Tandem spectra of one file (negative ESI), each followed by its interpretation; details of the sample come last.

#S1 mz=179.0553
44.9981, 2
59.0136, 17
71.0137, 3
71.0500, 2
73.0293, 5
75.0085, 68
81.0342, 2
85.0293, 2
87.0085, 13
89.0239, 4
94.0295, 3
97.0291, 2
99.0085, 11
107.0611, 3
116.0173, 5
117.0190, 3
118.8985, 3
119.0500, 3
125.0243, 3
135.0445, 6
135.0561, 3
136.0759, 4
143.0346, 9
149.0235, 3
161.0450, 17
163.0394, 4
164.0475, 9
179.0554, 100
The ion is C6H11O6-. It comes off at 42 s. Collision energy 30.
Peaks:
  59.0136 C2H3O2-
  71.0137 C3H3O2-
  73.0293 C3H5O2-
  75.0085 C2H3O3-
  87.0085 C3H3O3- (C3H8O3 lost)
  89.0239 C3H5O3- (C3H6O3 lost)
  99.0085 C4H3O3- (C2H8O3 lost)
  125.0243 C6H5O3- (3 H2O lost)
  143.0346 C6H7O4- (2 H2O lost)
  161.0450 C6H9O5- (H2O lost)
  179.0554 precursor

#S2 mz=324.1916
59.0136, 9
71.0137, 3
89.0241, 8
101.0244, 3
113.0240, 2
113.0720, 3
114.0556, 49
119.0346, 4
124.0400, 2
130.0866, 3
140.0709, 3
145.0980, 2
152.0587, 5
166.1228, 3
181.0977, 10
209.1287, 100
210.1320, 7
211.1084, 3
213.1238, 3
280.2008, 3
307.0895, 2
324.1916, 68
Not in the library, but it fragments like Val-pro-pro (CC(C)C(N)C(=O)N1CCCC1C(=O)N1CCCC1C(=O)O) offset by +14.0157 = +CH2. Ion C16H26N3O4-, neutral C16H27N3O4. The formula is firmer than the structure. It comes off at 43 s. Collision energy 30.
Peaks:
  114.0556 C5H8NO2-
  140.0709 C7H10NO2-
  166.1228 C10H16NO-
  181.0977 C9H13N2O2-
  209.1287 C11H17N2O2-
  324.1916 precursor

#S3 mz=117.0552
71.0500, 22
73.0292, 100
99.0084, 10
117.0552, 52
The ion is C5H9O3-. It comes off at 46 s. Collision energy 30.
Peaks:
  71.0500 C4H7O- (CH2O2 lost)
  73.0292 C3H5O2- (C2H4O lost)
  117.0552 precursor

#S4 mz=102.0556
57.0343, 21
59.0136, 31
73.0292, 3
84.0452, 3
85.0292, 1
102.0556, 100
The ion is C4H8NO2-. It comes off at 42 s. Collision energy 30.
Peaks:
  57.0343 C3H5O- (CH3NO lost)
  59.0136 C2H3O2- (C2H5N lost)
  73.0292 C3H5O2- (CH3N lost)
  84.0452 C4H6NO- (H2O lost)
  102.0556 precursor

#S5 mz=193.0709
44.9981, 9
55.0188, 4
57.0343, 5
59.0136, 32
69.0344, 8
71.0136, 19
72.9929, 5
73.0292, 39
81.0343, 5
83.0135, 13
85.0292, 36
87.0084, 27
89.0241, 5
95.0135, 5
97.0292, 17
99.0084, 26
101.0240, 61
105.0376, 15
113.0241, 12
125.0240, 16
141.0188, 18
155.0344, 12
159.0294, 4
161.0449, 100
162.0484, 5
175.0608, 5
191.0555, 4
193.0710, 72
Formula C7H14O6, ion [M-H]-. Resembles Quebrachitol (COC1C(O)C(O)C(O)C(O)C1O) but not peak for peak; possibly an isomer. (Organooxygen compounds). It comes off at 43 s. Collision energy 30.
Peaks:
  55.0188 C3H3O-
  57.0343 C3H5O-
  59.0136 C2H3O2-
  69.0344 C4H5O-
  71.0136 C3H3O2-
  72.9929 C2HO3-
  73.0292 C3H5O2-
  81.0343 C5H5O-
  83.0135 C4H3O2-
  85.0292 C4H5O2-
  87.0084 C3H3O3-
  95.0135 C5H3O2- (C2H10O4 lost)
  97.0292 C5H5O2- (C2H8O4 lost)
  99.0084 C4H3O3- (C3H10O3 lost)
  101.0240 C4H5O3- (C3H8O3 lost)
  113.0241 C5H5O3- (C2H8O3 lost)
  125.0240 C6H5O3- (CH8O3 lost)
  141.0188 C6H5O4- (CH8O2 lost)
  159.0294 C6H7O5- (CH6O lost)
  161.0449 C6H9O5- (CH4O lost)
  175.0608 C7H11O5- (H2O lost)
  193.0710 precursor

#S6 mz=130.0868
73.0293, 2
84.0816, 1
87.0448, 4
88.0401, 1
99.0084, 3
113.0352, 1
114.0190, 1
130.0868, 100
The ion is C6H12NO2-. Class: Carboxylic acids and derivatives. It comes off at 43 s. Collision energy 30.
Peaks:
  73.0293 C3H5O2- (C3H7N lost)
  84.0816 C5H10N- (CH2O2 lost)
  87.0448 C4H7O2- (C2H5N lost)
  88.0401 C3H6NO2- (C3H6 lost)
  130.0868 precursor

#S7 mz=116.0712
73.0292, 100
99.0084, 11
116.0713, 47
The ion is C5H10NO2-. Class: Carboxylic acids and derivatives. Possibly formed in the source. It comes off at 43 s. Collision energy 30.
Peaks:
  73.0292 C3H5O2- (C2H5N lost)
  116.0713 precursor

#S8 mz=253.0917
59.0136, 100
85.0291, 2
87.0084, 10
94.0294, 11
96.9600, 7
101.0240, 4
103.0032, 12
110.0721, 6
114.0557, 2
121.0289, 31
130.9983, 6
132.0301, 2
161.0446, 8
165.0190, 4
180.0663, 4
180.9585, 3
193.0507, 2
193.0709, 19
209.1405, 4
The ion is C9H17O8-. It comes off at 41 s. Collision energy 30.
Possible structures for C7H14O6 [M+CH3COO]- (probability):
  Methyl beta-galactoside, COC1OC(CO)C(O)C(O)C1O, p=0.06
  Quebrachitol, COC1C(O)C(O)C(O)C(O)C1O, p=0.05
  not listed, p=0.89
Peaks:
  59.0136 C2H3O2-
  87.0084 C3H3O3-
  103.0032 C3H3O4-
  121.0289 C7H5O2-
  130.9983 C4H3O5-
  161.0446 C6H9O5- (C3H8O3 lost)
  193.0709 C7H13O6- (C2H4O2 lost)

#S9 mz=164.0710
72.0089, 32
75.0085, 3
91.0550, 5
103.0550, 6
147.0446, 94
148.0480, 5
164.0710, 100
C9H11NO2, seen as [M-H]-. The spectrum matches Phenylalanine, c1(CC(N)C(=O)O)ccccc1 (MSI level 2). No standard was run, so an isomer is possible. (Organic acids and derivatives / Carboxylic acids and derivatives). It comes off at 45 s. Collision energy 30.
Peaks:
  72.0089 C2H2NO2- (C7H8 lost)
  91.0550 C7H7- from *Cc1ccccc1
  147.0446 C9H7O2- (NH3 lost)
  164.0710 precursor

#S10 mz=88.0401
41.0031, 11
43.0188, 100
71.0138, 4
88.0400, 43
The ion is C3H6NO2-. It comes off at 41 s. Collision energy 30.
Peaks:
  41.0031 C2HO- (CH5NO lost)
  43.0188 C2H3O- (CH3NO lost)
  71.0138 C3H3O2- (NH3 lost)
  88.0400 precursor

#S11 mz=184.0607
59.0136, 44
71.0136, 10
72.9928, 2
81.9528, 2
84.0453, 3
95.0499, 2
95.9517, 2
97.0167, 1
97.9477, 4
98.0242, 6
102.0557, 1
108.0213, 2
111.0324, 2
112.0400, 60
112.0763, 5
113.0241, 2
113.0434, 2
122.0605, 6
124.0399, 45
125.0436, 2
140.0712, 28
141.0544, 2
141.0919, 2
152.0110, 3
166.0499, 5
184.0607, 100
The ion is C8H10NO4-. It comes off at 44 s. Collision energy 30.
Peaks:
  59.0136 C2H3O2-
  71.0136 C3H3O2-
  84.0453 C4H6NO-
  98.0242 C4H4NO2- (C4H6O2 lost)
  112.0400 C5H6NO2- (C3H4O2 lost)
  112.0763 C6H10NO- (C2O3 lost)
  122.0605 C7H8NO- (CH2O3 lost)
  124.0399 C6H6NO2- (C2H4O2 lost)
  140.0712 C7H10NO2- (CO2 lost)
  166.0499 C8H8NO3- (H2O lost)
  184.0607 precursor

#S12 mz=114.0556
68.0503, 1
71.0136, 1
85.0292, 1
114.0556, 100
The ion is C5H8NO2-. It comes off at 43 s. Collision energy 30.
Peaks:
  68.0503 C4H6N- (CH2O2 lost)
  71.0136 C3H3O2- (C2H5N lost)
  85.0292 C4H5O2- (CH3N lost)
  114.0556 precursor

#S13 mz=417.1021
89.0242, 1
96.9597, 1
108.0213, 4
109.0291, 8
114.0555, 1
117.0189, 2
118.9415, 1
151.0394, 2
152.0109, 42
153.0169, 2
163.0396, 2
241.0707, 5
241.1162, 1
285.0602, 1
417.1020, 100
The ion is C17H21O12-. Class: Organooxygen compounds. It comes off at 42 s. Collision energy 30.
Peaks:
  108.0213 C6H4O2-•
  109.0291 C6H5O2-
  117.0189 C4H5O4-
  152.0109 C7H4O4-•
  241.0707 C11H13O6-
  417.1020 precursor

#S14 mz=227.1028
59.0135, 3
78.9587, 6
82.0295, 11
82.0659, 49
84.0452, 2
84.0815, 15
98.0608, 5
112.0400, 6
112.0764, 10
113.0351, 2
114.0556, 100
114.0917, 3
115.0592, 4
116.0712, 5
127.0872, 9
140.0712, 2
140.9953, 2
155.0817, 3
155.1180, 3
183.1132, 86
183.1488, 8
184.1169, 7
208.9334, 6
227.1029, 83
Likely formula C10H16N2O4 ([M-H]-, ion C10H15N2O4-). Class: Carboxylic acids and derivatives. It comes off at 46 s. Collision energy 30.
Peaks:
  82.0295 C4H4NO-
  82.0659 C5H8N-
  84.0815 C5H10N-
  98.0608 C5H8NO-
  112.0400 C5H6NO2-
  112.0764 C6H10NO-
  114.0556 C5H8NO2-
  116.0712 C5H10NO2-
  127.0872 C6H11N2O-
  183.1132 C9H15N2O2- (CO2 lost)
  227.1029 precursor

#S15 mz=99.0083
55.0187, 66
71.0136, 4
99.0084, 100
The ion is C4H3O3-. It comes off at 42 s. Collision energy 30.
Peaks:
  55.0187 C3H3O- (CO2 lost)
  71.0136 C3H3O2- (CO lost)
  99.0084 precursor

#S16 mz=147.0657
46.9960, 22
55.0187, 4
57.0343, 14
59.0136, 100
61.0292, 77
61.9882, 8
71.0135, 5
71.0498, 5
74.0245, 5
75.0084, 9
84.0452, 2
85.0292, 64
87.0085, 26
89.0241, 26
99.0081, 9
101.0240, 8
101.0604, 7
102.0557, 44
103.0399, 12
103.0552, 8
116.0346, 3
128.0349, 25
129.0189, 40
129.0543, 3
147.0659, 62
The ion is C6H11O4-. It comes off at 43 s. Collision energy 30.
Peaks:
  57.0343 C3H5O- (C3H6O3 lost)
  59.0136 C2H3O2- (C4H8O2 lost)
  61.0292 C2H5O2- (C4H6O2 lost)
  71.0135 C3H3O2- (C3H8O2 lost)
  71.0498 C4H7O- (C2H4O3 lost)
  75.0084 C2H3O3- (C4H8O lost)
  85.0292 C4H5O2- (C2H6O2 lost)
  87.0085 C3H3O3- (C3H8O lost)
  89.0241 C3H5O3- (C3H6O lost)
  99.0081 C4H3O3- (C2H8O lost)
  101.0240 C4H5O3- (C2H6O lost)
  101.0604 C5H9O2- (CH2O2 lost)
  103.0399 C4H7O3- (C2H4O lost)
  147.0659 precursor

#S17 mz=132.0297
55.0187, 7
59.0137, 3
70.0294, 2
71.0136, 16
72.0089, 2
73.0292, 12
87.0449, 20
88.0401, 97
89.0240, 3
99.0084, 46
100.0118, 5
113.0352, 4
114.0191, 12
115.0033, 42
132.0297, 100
The ion is C4H6NO4-. Class: Carboxylic acids and derivatives. It comes off at 46 s. Collision energy 30.
Peaks:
  55.0187 C3H3O- (CH3NO3 lost)
  71.0136 C3H3O2- (CH3NO2 lost)
  73.0292 C3H5O2- (CHNO2 lost)
  88.0401 C3H6NO2- (CO2 lost)
  114.0191 C4H4NO3- (H2O lost)
  115.0033 C4H3O4- (NH3 lost)
  132.0297 precursor

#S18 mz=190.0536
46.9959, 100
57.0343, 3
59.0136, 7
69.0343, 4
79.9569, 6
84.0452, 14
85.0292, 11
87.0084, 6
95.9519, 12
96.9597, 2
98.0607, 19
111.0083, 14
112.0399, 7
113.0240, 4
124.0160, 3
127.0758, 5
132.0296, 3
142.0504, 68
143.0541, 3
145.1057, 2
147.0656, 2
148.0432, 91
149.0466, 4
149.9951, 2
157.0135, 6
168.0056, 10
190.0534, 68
Tentative: N-acetyl-dl-methionine (C7H13NO3S, [M-H]-), CSCCC(NC(C)=O)C(=O)O, or a close isomer. (Carboxylic acids and derivatives). It comes off at 45 s. Collision energy 30.
Peaks:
  46.9959 CH3S-
  84.0452 C4H6NO-
  98.0607 C5H8NO- (C2H4O2S lost)
  112.0399 C5H6NO2- (C2H6OS lost)
  142.0504 C6H8NO3- (CH4S lost)
  148.0432 C5H10NO2S- (C2H2O lost)
  190.0534 precursor

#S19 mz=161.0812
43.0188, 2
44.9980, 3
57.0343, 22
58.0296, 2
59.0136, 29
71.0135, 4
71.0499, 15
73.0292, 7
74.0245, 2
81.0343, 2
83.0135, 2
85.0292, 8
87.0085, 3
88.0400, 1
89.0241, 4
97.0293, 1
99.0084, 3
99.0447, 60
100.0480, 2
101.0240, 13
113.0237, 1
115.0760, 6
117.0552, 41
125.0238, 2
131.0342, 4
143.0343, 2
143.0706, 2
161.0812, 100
The ion is C7H13O4-. It comes off at 42 s. Collision energy 30.
Peaks:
  44.9980 CHO2-
  57.0343 C3H5O-
  59.0136 C2H3O2-
  71.0135 C3H3O2- (C4H10O2 lost)
  71.0499 C4H7O- (C3H6O3 lost)
  73.0292 C3H5O2- (C4H8O2 lost)
  85.0292 C4H5O2- (C3H8O2 lost)
  87.0085 C3H3O3- (C4H10O lost)
  89.0241 C3H5O3- (C4H8O lost)
  99.0084 C4H3O3- (C3H10O lost)
  99.0447 C5H7O2- (C2H6O2 lost)
  101.0240 C4H5O3- (C3H8O lost)
  115.0760 C6H11O2- (CH2O2 lost)
  117.0552 C5H9O3- (C2H4O lost)
  131.0342 C5H7O4- (C2H6 lost)
  161.0812 precursor

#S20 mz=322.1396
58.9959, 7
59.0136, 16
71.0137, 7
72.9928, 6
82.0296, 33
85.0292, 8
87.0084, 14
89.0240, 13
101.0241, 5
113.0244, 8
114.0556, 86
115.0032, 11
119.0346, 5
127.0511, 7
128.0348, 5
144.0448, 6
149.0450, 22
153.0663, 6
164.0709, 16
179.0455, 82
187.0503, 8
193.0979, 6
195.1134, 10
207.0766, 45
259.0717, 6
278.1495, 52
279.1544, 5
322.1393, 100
Likely formula C15H21N3O5 ([M-H]-, ion C15H20N3O5-). It comes off at 46 s. Collision energy 30.
Possible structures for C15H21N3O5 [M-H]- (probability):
  O=C1CCC(C(=O)N2CCCC2C(=O)N2CCCC2C(=O)O)N1 (in silico), p=0.22
  not listed, p=0.78
Peaks:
  59.0136 C2H3O2-
  71.0137 C3H3O2-
  72.9928 C2HO3-
  82.0296 C4H4NO-
  85.0292 C4H5O2-
  87.0084 C3H3O3-
  89.0240 C3H5O3-
  101.0241 C4H5O3-
  113.0244 C5H5O3-
  114.0556 C5H8NO2-
  115.0032 C4H3O4-
  119.0346 C4H7O4-
  127.0511 C5H7N2O2-
  128.0348 C5H6NO3-
  144.0448 C9H6NO-
  149.0450 C5H9O5-
  153.0663 C7H9N2O2-
  164.0709 C9H10NO2-
  179.0455 C8H7N2O3-
  187.0503 C10H7N2O2-
  193.0979 C10H13N2O2-
  195.1134 C10H15N2O2-
  207.0766 C10H11N2O3-
  259.0717 C13H11N2O4- (C2H9NO lost)
  278.1495 C14H20N3O3- (CO2 lost)
  322.1393 precursor

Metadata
Sample origin: Medicago sativa (alfalfa silage)
MS platform: Thermo Orbitrap Exploris 120
This injection: treatment: no inoculation (water spray control); material: alfalfa silage; method: negative mode; sample source: CK Silage; chromatography: Reversed phase; Phenomenex Kinetex HILIC (50 x 2.1 mm, 2.6 μm); factor: No inoculation
Project: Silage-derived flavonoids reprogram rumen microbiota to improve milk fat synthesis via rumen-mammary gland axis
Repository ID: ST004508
